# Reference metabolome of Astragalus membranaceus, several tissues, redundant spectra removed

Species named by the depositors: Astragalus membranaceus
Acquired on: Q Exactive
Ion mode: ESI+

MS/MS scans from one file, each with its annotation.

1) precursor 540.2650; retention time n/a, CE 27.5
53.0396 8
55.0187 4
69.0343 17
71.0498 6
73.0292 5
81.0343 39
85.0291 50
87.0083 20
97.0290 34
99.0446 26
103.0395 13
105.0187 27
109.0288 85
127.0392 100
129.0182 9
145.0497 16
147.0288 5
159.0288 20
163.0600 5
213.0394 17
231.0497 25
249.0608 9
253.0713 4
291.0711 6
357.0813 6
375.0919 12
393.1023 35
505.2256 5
Likely formula C23H38O13 ([M+NH4]+, ion C23H42NO13+). (p = 1.00).
Fragment ions: 291.0711 C11H15O9+; 253.0713 C12H13O6+; 249.0608 C9H13O8+; 231.0497 C9H11O7+; 213.0394 C9H9O6+; 163.0600 C6H11O5+; 159.0288 C6H7O5+; 147.0288 C5H7O5+; 145.0497 C6H9O4+; 129.0182 C5H5O4+; 127.0392 C6H7O3+; 109.0288 C6H5O2+; 105.0187 C3H5O4+; 103.0395 C4H7O3+; 99.0446 C5H7O2+; 97.0290 C5H5O2+; 87.0083 C3H3O3+; 85.0291 C4H5O2+; 81.0343 C5H5O+; 73.0292 C3H5O2+; 71.0498 C4H7O+; 69.0343 C4H5O+; 55.0187 C3H3O+; 53.0396 C4H5+

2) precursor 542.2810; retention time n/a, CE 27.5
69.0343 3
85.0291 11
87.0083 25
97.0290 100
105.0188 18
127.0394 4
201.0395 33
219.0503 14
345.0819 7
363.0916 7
Likely formula C23H40O13 ([M+NH4]+, ion C23H44NO13+). (p = 0.99).
Fragment ions: 219.0503 C8H11O7+; 201.0395 C8H9O6+; 127.0394 C6H7O3+; 105.0188 C3H5O4+; 97.0290 C5H5O2+; 87.0083 C3H3O3+; 85.0291 C4H5O2+

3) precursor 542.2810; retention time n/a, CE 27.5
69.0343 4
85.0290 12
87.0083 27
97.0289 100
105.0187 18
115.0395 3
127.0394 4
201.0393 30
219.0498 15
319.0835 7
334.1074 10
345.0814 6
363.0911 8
Likely formula C23H40O13 ([M+NH4]+, ion C23H44NO13+). (p = 0.99).
Fragment ions: 219.0498 C8H11O7+; 201.0393 C8H9O6+; 105.0187 C3H5O4+; 97.0289 C5H5O2+; 87.0083 C3H3O3+; 85.0290 C4H5O2+

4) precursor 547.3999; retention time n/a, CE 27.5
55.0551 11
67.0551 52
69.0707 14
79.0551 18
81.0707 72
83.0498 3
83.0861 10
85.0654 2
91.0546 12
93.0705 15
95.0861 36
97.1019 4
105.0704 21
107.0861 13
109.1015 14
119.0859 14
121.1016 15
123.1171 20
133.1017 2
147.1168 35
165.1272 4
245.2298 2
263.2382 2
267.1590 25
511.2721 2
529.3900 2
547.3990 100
Ion formula C33H55O6+; adduct and structure open. (p = 0.97).
Fragment ions: 547.3990 precursor; 267.1590 C15H23O4+; 165.1272 C11H17O+; 147.1168 C11H15+; 123.1171 C9H15+; 121.1016 C9H13+; 119.0859 C9H11+; 109.1015 C8H13+; 107.0861 C8H11+; 105.0704 C8H9+; 97.1019 C7H13+; 95.0861 C7H11+; 93.0705 C7H9+; 91.0546 C7H7+; 83.0861 C6H11+; 83.0498 C5H7O+; 81.0707 C6H9+; 79.0551 C6H7+; 69.0707 C5H9+; 67.0551 C5H7+; 55.0551 C4H7+

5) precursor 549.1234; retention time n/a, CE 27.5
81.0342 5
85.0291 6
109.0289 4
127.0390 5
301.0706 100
Likely formula C25H24O14 ([M+H]+, ion C25H25O14+). (p = 1.00).
Candidates for C25H24O14 [M+H]+, with the chance of each: COc1cc(O)c2c(=O)c(OC3OC(COC(=O)CC(=O)O)C(O)C(O)C3O)c(-c3ccc(O)cc3)oc2c1 (in silico) (12%); not listed (88%)
Fragment ions: 301.0706 C16H13O6+; 127.0390 C6H7O3+; 85.0291 C4H5O2+; 81.0342 C5H5O+

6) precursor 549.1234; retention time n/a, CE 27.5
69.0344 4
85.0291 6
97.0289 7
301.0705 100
Likely formula C25H24O14 ([M+H]+, ion C25H25O14+). Likely class: Flavonoids. (p = 1.00).
Candidates for C25H24O14 [M+H]+, with the chance of each: COc1cc(O)c2c(=O)c(OC3OC(COC(=O)CC(=O)O)C(O)C(O)C3O)c(-c3ccc(O)cc3)oc2c1 (in silico) (12%); not listed (88%)
Fragment ions: 301.0705 C16H13O6+; 97.0289 C5H5O2+; 85.0291 C4H5O2+

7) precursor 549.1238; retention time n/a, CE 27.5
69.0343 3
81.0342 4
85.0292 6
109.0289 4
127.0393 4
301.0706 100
Likely formula C25H24O14 ([M+H]+, ion C25H25O14+). (p = 1.00).
Candidates for C25H24O14 [M+H]+, with the chance of each: COc1cc(O)c2c(=O)c(OC3OC(COC(=O)CC(=O)O)C(O)C(O)C3O)c(-c3ccc(O)cc3)oc2c1 (in silico) (12%); not listed (88%)
Fragment ions: 301.0706 C16H13O6+; 85.0292 C4H5O2+; 81.0342 C5H5O+

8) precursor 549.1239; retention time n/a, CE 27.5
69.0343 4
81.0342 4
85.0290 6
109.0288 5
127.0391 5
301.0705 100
Likely formula C25H24O14 ([M+H]+, ion C25H25O14+). Likely class: Flavonoids. (p = 1.00).
Candidates for C25H24O14 [M+H]+, with the chance of each: COc1cc(O)c2c(=O)c(OC3OC(COC(=O)CC(=O)O)C(O)C(O)C3O)c(-c3ccc(O)cc3)oc2c1 (in silico) (12%); not listed (88%)
Fragment ions: 301.0705 C16H13O6+; 127.0391 C6H7O3+; 109.0288 C6H5O2+; 85.0290 C4H5O2+; 81.0342 C5H5O+

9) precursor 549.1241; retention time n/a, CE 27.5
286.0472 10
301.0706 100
Likely formula C25H24O14 ([M+H]+, ion C25H25O14+). (p = 0.99).
Candidates for C25H24O14 [M+H]+, with the chance of each: COc1cc(O)c2c(=O)c(OC3OC(COC(=O)CC(=O)O)C(O)C(O)C3O)c(-c3ccc(O)cc3)oc2c1 (in silico) (12%); not listed (88%)
Fragment ions: 301.0706 C16H13O6+

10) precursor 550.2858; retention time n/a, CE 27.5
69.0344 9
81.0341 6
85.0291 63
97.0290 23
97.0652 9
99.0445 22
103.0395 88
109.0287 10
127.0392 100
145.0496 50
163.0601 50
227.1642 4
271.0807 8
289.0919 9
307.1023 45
Likely formula C25H40O12 ([M+NH4]+, ion C25H44NO12+). (p = 0.99).
Fragment ions: 307.1023 C12H19O9+; 289.0919 C12H17O8+; 271.0807 C12H15O7+; 227.1642 C13H23O3+; 163.0601 C6H11O5+; 145.0496 C6H9O4+; 127.0392 C6H7O3+; 109.0287 C6H5O2+; 103.0395 C4H7O3+; 99.0445 C5H7O2+; 97.0652 C6H9O+; 97.0290 C5H5O2+; 85.0291 C4H5O2+; 81.0341 C5H5O+; 69.0344 C4H5O+

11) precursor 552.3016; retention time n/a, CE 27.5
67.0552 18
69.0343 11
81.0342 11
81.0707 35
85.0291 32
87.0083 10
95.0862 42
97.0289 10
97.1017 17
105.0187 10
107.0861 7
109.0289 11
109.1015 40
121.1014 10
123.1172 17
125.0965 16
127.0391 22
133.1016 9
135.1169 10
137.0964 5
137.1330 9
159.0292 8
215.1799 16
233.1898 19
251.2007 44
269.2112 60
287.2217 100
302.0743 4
Likely formula C25H42O12 ([M+NH4]+, ion C25H46NO12+). (p = 0.98).
Fragment ions: 287.2217 C16H31O4+; 269.2112 C16H29O3+; 251.2007 C16H27O2+; 233.1898 C16H25O+; 215.1799 C16H23+; 159.0292 C6H7O5+; 137.1330 C10H17+; 137.0964 C9H13O+; 135.1169 C10H15+; 133.1016 C10H13+; 127.0391 C6H7O3+; 125.0965 C8H13O+; 123.1172 C9H15+; 121.1014 C9H13+; 109.1015 C8H13+; 109.0289 C6H5O2+; 107.0861 C8H11+; 105.0187 C3H5O4+; 97.1017 C7H13+; 97.0289 C5H5O2+; 95.0862 C7H11+; 87.0083 C3H3O3+; 85.0291 C4H5O2+; 81.0707 C6H9+; 81.0342 C5H5O+; 69.0343 C4H5O+; 67.0552 C5H7+

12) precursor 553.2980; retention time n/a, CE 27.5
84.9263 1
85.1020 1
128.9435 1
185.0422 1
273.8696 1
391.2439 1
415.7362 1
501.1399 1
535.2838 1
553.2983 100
Not annotated.

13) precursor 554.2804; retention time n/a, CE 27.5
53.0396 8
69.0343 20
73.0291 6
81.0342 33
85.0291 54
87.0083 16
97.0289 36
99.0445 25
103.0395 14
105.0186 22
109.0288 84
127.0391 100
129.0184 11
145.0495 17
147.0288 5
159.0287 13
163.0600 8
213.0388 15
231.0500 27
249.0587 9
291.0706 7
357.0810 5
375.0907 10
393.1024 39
Likely formula C24H40O13 ([M+NH4]+, ion C24H44NO13+). (p = 0.99).
Fragment ions: 291.0706 C11H15O9+; 231.0500 C9H11O7+; 213.0388 C9H9O6+; 163.0600 C6H11O5+; 159.0287 C6H7O5+; 147.0288 C5H7O5+; 145.0495 C6H9O4+; 129.0184 C5H5O4+; 127.0391 C6H7O3+; 109.0288 C6H5O2+; 105.0186 C3H5O4+; 103.0395 C4H7O3+; 99.0445 C5H7O2+; 97.0289 C5H5O2+; 87.0083 C3H3O3+; 85.0291 C4H5O2+; 81.0342 C5H5O+; 73.0291 C3H5O2+; 69.0343 C4H5O+; 53.0396 C4H5+

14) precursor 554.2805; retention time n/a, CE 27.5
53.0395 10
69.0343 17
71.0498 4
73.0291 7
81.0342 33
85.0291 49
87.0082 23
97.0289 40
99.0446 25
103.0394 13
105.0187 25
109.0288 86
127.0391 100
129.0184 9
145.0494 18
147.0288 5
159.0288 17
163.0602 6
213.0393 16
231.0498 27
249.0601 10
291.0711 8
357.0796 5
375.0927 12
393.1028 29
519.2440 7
Likely formula C24H40O13 ([M+NH4]+, ion C24H44NO13+). (p = 0.99).
Fragment ions: 519.2440 C24H39O12+ (H2O + NH3 lost); 291.0711 C11H15O9+; 249.0601 C9H13O8+; 231.0498 C9H11O7+; 213.0393 C9H9O6+; 163.0602 C6H11O5+; 159.0288 C6H7O5+; 147.0288 C5H7O5+; 145.0494 C6H9O4+; 129.0184 C5H5O4+; 127.0391 C6H7O3+; 109.0288 C6H5O2+; 105.0187 C3H5O4+; 103.0394 C4H7O3+; 99.0446 C5H7O2+; 97.0289 C5H5O2+; 87.0082 C3H3O3+; 85.0291 C4H5O2+; 81.0342 C5H5O+; 73.0291 C3H5O2+; 69.0343 C4H5O+; 53.0395 C4H5+

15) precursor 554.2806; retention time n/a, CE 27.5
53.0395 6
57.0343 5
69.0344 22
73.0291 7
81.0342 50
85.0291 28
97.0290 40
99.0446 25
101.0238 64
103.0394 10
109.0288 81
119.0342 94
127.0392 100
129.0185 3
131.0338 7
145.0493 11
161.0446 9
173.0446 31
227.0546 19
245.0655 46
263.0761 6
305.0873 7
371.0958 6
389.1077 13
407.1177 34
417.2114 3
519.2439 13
Likely formula C24H40O13 ([M+NH4]+, ion C24H44NO13+). (p = 0.99).
Fragment ions: 519.2439 C24H39O12+ (H2O + NH3 lost); 305.0873 C12H17O9+; 263.0761 C10H15O8+; 245.0655 C10H13O7+; 227.0546 C10H11O6+; 173.0446 C7H9O5+; 161.0446 C6H9O5+; 145.0493 C6H9O4+; 131.0338 C5H7O4+; 127.0392 C6H7O3+; 119.0342 C4H7O4+; 109.0288 C6H5O2+; 103.0394 C4H7O3+; 101.0238 C4H5O3+; 99.0446 C5H7O2+; 97.0290 C5H5O2+; 85.0291 C4H5O2+; 81.0342 C5H5O+; 73.0291 C3H5O2+; 69.0344 C4H5O+; 57.0343 C3H5O+; 53.0395 C4H5+

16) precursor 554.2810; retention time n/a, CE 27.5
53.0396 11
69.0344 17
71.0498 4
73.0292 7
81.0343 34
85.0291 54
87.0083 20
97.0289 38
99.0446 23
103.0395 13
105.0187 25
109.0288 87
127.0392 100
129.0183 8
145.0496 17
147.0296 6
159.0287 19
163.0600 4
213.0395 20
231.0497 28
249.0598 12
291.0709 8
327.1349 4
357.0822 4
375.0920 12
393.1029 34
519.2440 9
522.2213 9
Likely formula C24H40O13 ([M+NH4]+, ion C24H44NO13+). (p = 0.99).
Fragment ions: 519.2440 C24H39O12+ (H2O + NH3 lost); 291.0709 C11H15O9+; 231.0497 C9H11O7+; 213.0395 C9H9O6+; 163.0600 C6H11O5+; 159.0287 C6H7O5+; 147.0296 C5H7O5+; 145.0496 C6H9O4+; 129.0183 C5H5O4+; 127.0392 C6H7O3+; 109.0288 C6H5O2+; 105.0187 C3H5O4+; 103.0395 C4H7O3+; 99.0446 C5H7O2+; 97.0289 C5H5O2+; 87.0083 C3H3O3+; 85.0291 C4H5O2+; 81.0343 C5H5O+; 73.0292 C3H5O2+; 71.0498 C4H7O+; 69.0344 C4H5O+; 53.0396 C4H5+

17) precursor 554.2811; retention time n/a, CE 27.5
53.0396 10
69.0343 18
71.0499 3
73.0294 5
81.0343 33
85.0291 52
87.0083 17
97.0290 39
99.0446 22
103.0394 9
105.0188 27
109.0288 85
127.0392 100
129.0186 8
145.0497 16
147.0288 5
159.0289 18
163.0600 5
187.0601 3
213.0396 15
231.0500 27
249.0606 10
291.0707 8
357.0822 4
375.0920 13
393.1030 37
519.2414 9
Likely formula C24H40O13 ([M+NH4]+, ion C24H44NO13+). (p = 0.99).
Fragment ions: 291.0707 C11H15O9+; 249.0606 C9H13O8+; 231.0500 C9H11O7+; 213.0396 C9H9O6+; 163.0600 C6H11O5+; 159.0289 C6H7O5+; 147.0288 C5H7O5+; 145.0497 C6H9O4+; 129.0186 C5H5O4+; 127.0392 C6H7O3+; 109.0288 C6H5O2+; 105.0188 C3H5O4+; 103.0394 C4H7O3+; 99.0446 C5H7O2+; 97.0290 C5H5O2+; 87.0083 C3H3O3+; 85.0291 C4H5O2+; 81.0343 C5H5O+; 73.0294 C3H5O2+; 69.0343 C4H5O+; 53.0396 C4H5+

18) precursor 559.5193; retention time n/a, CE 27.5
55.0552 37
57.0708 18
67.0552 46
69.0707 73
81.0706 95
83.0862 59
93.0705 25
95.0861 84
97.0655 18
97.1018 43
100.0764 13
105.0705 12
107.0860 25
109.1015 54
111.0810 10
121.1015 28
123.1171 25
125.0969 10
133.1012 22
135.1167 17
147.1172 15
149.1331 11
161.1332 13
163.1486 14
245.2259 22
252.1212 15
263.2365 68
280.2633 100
Ion formula C36H67N2O2+; adduct and structure open. Likely class: Fatty Acyls. (p = 0.99).
Fragment ions: 280.2633 C18H34NO+; 263.2365 C18H31O+; 245.2259 C18H29+; 163.1486 C12H19+; 161.1332 C12H17+; 149.1331 C11H17+; 147.1172 C11H15+; 135.1167 C10H15+; 133.1012 C10H13+; 125.0969 C8H13O+; 123.1171 C9H15+; 121.1015 C9H13+; 111.0810 C7H11O+; 109.1015 C8H13+; 107.0860 C8H11+; 105.0705 C8H9+; 100.0764 C5H10NO+; 97.1018 C7H13+; 97.0655 C6H9O+; 95.0861 C7H11+; 93.0705 C7H9+; 83.0862 C6H11+; 81.0706 C6H9+; 69.0707 C5H9+; 67.0552 C5H7+; 57.0708 C4H9+; 55.0552 C4H7+

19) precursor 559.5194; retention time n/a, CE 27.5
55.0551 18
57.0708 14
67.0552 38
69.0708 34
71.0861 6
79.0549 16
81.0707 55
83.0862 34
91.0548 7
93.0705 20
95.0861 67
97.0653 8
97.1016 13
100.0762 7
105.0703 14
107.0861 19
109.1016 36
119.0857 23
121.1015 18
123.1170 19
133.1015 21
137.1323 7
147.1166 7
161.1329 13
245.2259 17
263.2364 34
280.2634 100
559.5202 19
Ion formula C36H67N2O2+; adduct and structure open. (p = 0.97).
Fragment ions: 559.5202 precursor; 280.2634 C18H34NO+; 263.2364 C18H31O+; 245.2259 C18H29+; 161.1329 C12H17+; 147.1166 C11H15+; 137.1323 C10H17+; 133.1015 C10H13+; 123.1170 C9H15+; 121.1015 C9H13+; 119.0857 C9H11+; 109.1016 C8H13+; 107.0861 C8H11+; 105.0703 C8H9+; 100.0762 C5H10NO+; 97.1016 C7H13+; 97.0653 C6H9O+; 95.0861 C7H11+; 93.0705 C7H9+; 91.0548 C7H7+; 83.0862 C6H11+; 81.0707 C6H9+; 79.0549 C6H7+; 71.0861 C5H11+; 69.0708 C5H9+; 67.0552 C5H7+; 57.0708 C4H9+; 55.0551 C4H7+

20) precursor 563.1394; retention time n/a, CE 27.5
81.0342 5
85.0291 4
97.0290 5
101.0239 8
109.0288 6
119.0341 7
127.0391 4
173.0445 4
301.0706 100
Ion formula C26H27O14+; adduct and structure open. (p = 0.99).
Fragment ions: 301.0706 C16H13O6+; 173.0445 C7H9O5+; 119.0341 C4H7O4+; 109.0288 C6H5O2+; 101.0239 C4H5O3+; 97.0290 C5H5O2+; 81.0342 C5H5O+
